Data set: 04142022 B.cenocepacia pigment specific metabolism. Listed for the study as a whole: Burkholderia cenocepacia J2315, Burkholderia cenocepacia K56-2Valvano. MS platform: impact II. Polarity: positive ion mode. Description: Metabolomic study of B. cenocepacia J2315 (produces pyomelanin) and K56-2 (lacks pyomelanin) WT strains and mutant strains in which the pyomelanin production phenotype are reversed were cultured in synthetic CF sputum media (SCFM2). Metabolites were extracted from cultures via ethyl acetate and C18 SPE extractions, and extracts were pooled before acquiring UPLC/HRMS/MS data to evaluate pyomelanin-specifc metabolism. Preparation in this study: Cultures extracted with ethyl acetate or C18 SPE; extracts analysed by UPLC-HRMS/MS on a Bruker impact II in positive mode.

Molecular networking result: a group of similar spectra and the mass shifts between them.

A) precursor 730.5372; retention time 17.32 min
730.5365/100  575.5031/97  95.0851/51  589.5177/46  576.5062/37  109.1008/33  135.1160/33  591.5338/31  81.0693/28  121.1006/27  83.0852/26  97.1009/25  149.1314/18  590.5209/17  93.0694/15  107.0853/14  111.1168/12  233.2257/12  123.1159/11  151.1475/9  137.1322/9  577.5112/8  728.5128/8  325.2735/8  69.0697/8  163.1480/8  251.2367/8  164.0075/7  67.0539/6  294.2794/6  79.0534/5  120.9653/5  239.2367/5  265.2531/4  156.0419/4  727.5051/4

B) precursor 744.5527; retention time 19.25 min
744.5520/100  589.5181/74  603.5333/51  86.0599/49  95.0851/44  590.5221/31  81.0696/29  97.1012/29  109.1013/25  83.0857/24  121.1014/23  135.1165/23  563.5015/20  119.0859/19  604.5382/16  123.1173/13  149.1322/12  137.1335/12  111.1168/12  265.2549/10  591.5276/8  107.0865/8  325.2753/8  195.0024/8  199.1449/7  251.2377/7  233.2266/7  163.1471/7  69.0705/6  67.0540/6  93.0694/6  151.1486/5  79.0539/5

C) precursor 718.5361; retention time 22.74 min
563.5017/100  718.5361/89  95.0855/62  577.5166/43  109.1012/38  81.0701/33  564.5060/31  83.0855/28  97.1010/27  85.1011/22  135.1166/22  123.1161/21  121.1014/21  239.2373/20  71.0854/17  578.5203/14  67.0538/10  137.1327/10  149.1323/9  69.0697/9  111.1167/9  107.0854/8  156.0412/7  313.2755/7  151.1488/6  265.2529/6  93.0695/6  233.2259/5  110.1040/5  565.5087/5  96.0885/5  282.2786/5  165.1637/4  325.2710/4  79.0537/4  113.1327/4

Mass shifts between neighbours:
A = C +C (12.0012)
B = C +C2H2 (26.0166)

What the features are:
C: Lipid: PE 34:1 (C39H76NO8P, [M+H]+). Sum composition; the individual chains are not resolved.
A: Peaks explained: 575.5031 C37H67O4+, 95.0851 C7H11+. Lipid: PE 35:2 (C40H76NO8P, [M+H]+).
B: Lipid: PE 36:2 (C41H78NO8P, [M+H]+). Sum composition; the individual chains are not resolved.
